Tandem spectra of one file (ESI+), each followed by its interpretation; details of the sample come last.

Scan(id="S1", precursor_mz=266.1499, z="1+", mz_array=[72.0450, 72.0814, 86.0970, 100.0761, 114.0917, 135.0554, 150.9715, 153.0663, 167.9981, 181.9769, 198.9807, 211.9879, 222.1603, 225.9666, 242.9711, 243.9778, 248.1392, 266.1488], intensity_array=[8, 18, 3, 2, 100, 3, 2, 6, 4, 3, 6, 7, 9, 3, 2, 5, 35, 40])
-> Level 4: C13H19N3O3 | [M+H]+. RT 4.4 min.
Peak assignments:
m/z 266.1488 C13H20N3O3+ (precursor)
m/z 248.1392 C13H18N3O2+ (H2O lost)
m/z 222.1603 C12H20N3O+ (CO2 lost)
m/z 153.0663 C7H9N2O2+
m/z 114.0917 C6H12NO+
m/z 72.0814 C4H10N+
m/z 72.0450 C3H6NO+

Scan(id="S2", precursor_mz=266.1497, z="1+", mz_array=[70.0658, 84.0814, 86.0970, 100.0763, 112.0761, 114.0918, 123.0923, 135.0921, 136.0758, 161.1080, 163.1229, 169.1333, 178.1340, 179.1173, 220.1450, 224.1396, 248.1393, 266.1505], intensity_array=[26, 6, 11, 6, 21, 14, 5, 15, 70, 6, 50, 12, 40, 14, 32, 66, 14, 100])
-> Ion C13H20N3O3+, likely [M+H]+ of C13H19N3O3; structure open. Estimated probability 0.73. RT 4.8 min.
Peak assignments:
m/z 266.1505 C13H20N3O3+ (precursor)
m/z 248.1393 C13H18N3O2+ (H2O lost)
m/z 224.1396 C11H18N3O2+ (C2H2O lost)
m/z 220.1450 C12H18N3O+ (CH2O2 lost)
m/z 178.1340 C10H16N3+ (C3H4O3 lost)
m/z 169.1333 C9H17N2O+ (C4H3NO2 lost)
m/z 163.1229 C10H15N2+
m/z 161.1080 C10H13N2+
m/z 136.0758 C8H10NO+
m/z 135.0921 C8H11N2+
m/z 123.0923 C7H11N2+
m/z 114.0918 C6H12NO+
m/z 112.0761 C6H10NO+
m/z 100.0763 C5H10NO+
m/z 86.0970 C5H12N+
m/z 84.0814 C5H10N+
m/z 70.0658 C4H8N+

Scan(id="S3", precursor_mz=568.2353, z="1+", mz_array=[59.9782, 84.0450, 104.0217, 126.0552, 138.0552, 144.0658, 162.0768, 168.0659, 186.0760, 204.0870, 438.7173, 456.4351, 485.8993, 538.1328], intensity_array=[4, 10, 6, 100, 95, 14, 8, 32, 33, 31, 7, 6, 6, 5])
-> Ion C22H38N3O14+, likely [M+H]+ of C22H37N3O14; structure open. Estimated probability 0.97. RT 4.5 min.
Peak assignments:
m/z 204.0870 C8H14NO5+
m/z 186.0760 C8H12NO4+
m/z 168.0659 C8H10NO3+
m/z 162.0768 C6H12NO4+
m/z 144.0658 C6H10NO3+
m/z 138.0552 C7H8NO2+
m/z 126.0552 C6H8NO2+
m/z 84.0450 C4H6NO+
Structure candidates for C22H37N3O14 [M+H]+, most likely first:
(NAG)(NAM)-A, CC(=O)NC1C(OC2C(CO)OC(O)C(NC(C)=O)C2OC(C)C(=O)NC(C)C(=O)O)OC(CO)C(O)C1O (0.11)
CC(=O)NC1C(O)OC(CO)C(OC2OC(CO)C(O)C(OC(C)C(=O)NC(C)C(=O)O)C2NC(C)=O)C1O (in silico) (0.05)
other (0.84)

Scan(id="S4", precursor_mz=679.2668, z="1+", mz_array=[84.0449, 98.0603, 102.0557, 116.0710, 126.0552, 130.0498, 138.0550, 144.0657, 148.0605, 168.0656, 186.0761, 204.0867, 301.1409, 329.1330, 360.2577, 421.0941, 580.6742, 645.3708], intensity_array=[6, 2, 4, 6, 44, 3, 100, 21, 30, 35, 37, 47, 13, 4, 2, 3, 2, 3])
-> (NAG)(anNAM)-Ae, C27H42N4O16, [M+H]+, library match (level 2). SMILES CC(=O)NC1C(OC2C3COC(O3)C(NC(C)=O)C2OC(C)C(=O)NC(C)C(=O)NC(CCC(=O)O)C(=O)O)OC(CO)C(O)C1O. RT 4.5 min.
Peak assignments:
m/z 301.1409 C13H21N2O6+
m/z 204.0867 C8H14NO5+ HexNAc oxonium
m/z 186.0761 C8H12NO4+
m/z 168.0656 C8H10NO3+
m/z 148.0605 C5H10NO4+ (*NC(CCC(=O)O)C(=O)O)
m/z 144.0657 C6H10NO3+
m/z 138.0550 C7H8NO2+
m/z 126.0552 C6H8NO2+
m/z 116.0710 C5H10NO2+
m/z 98.0603 C5H8NO+
m/z 84.0449 C4H6NO+

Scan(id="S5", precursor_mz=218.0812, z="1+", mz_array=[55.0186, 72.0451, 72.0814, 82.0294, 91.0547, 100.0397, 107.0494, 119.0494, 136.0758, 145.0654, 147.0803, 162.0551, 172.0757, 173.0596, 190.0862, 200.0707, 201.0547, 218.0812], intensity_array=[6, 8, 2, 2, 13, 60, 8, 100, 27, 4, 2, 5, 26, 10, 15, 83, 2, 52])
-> The ion is C12H12NO3+. Estimated probability 1.00. RT 5.1 min.
Peak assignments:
m/z 218.0812 C12H12NO3+ (precursor)
m/z 200.0707 C12H10NO2+ (H2O lost)
m/z 190.0862 C11H12NO2+ (CO lost)
m/z 173.0596 C11H9O2+ (CH3NO lost)
m/z 172.0757 C11H10NO+ (CH2O2 lost)
m/z 162.0551 C9H8NO2+ (C3H4O lost)
m/z 145.0654 C10H9O+ (C2H3NO2 lost)
m/z 136.0758 C8H10NO+ (C4H2O2 lost)
m/z 119.0494 C8H7O+ (C4H5NO2 lost)
m/z 107.0494 C7H7O+
m/z 100.0397 C4H6NO2+
m/z 91.0547 C7H7+
m/z 72.0451 C3H6NO+
m/z 55.0186 C3H3O+

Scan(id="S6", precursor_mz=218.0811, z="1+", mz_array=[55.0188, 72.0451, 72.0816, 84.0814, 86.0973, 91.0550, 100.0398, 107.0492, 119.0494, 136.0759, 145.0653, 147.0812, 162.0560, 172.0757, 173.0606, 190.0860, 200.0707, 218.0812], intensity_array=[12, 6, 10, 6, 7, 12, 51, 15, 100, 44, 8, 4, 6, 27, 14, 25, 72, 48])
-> The ion is C12H12NO3+. Estimated probability 1.00. RT 4.3 min.
Peak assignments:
m/z 218.0812 C12H12NO3+ (precursor)
m/z 200.0707 C12H10NO2+ (H2O lost)
m/z 190.0860 C11H12NO2+ (CO lost)
m/z 173.0606 C11H9O2+ (CH3NO lost)
m/z 172.0757 C11H10NO+ (CH2O2 lost)
m/z 162.0560 C9H8NO2+ (C3H4O lost)
m/z 147.0812 C10H11O+ (C2HNO2 lost)
m/z 145.0653 C10H9O+ (C2H3NO2 lost)
m/z 136.0759 C8H10NO+ (C4H2O2 lost)
m/z 119.0494 C8H7O+ (C4H5NO2 lost)
m/z 107.0492 C7H7O+
m/z 100.0398 C4H6NO2+
m/z 91.0550 C7H7+
m/z 72.0451 C3H6NO+
m/z 55.0188 C3H3O+
Structure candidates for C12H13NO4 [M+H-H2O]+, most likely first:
O=C1CCC(=O)N1CC(O)c1ccc(O)cc1 (in silico) (0.08)
O=C(O)CCC(=O)NC=Cc1ccc(O)cc1 (in silico) (0.06)
other (0.86)

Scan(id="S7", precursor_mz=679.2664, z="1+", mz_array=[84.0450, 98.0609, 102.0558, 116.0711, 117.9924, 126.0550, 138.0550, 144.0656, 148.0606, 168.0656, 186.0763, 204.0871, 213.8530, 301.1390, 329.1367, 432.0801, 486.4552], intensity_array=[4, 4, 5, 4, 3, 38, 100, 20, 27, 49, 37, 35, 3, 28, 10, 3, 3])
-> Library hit: (NAG)(anNAM)-Ae; C27H42N4O16; [M+H]+; CC(=O)NC1C(OC2C3COC(O3)C(NC(C)=O)C2OC(C)C(=O)NC(C)C(=O)NC(CCC(=O)O)C(=O)O)OC(CO)C(O)C1O. RT 5.1 min.
Peak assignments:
m/z 204.0871 C8H14NO5+ HexNAc oxonium
m/z 186.0763 C8H12NO4+
m/z 168.0656 C8H10NO3+
m/z 148.0606 C5H10NO4+ (*NC(CCC(=O)O)C(=O)O)
m/z 144.0656 C6H10NO3+
m/z 138.0550 C7H8NO2+
m/z 126.0550 C6H8NO2+
m/z 116.0711 C5H10NO2+
m/z 98.0609 C5H8NO+
m/z 84.0450 C4H6NO+

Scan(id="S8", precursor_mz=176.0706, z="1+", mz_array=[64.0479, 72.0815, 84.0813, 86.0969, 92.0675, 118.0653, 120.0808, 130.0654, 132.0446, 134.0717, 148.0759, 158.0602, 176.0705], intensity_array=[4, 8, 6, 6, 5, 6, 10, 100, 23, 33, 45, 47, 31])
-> Ion C10H10NO2+, likely [M+H]+ of C10H9NO2; structure open. Estimated probability 0.91. RT 4.2 min.
Peak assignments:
m/z 176.0705 C10H10NO2+ (precursor)
m/z 158.0602 C10H8NO+ (H2O lost)
m/z 148.0759 C9H10NO+ (CO lost)
m/z 132.0446 C8H6NO+ (C2H4O lost)
m/z 130.0654 C9H8N+ (CH2O2 lost)
m/z 120.0808 C8H10N+ (C2O2 lost)
m/z 118.0653 C8H8N+ (C2H2O2 lost)

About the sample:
Organism or sample type: Caenorhabditis elegans
Instrument: Q Exactive HF
Method: MS2 acquisition: inc2
Genotype: wild type (N2)
Material: spent medium (exo-metabolome)
Dataset: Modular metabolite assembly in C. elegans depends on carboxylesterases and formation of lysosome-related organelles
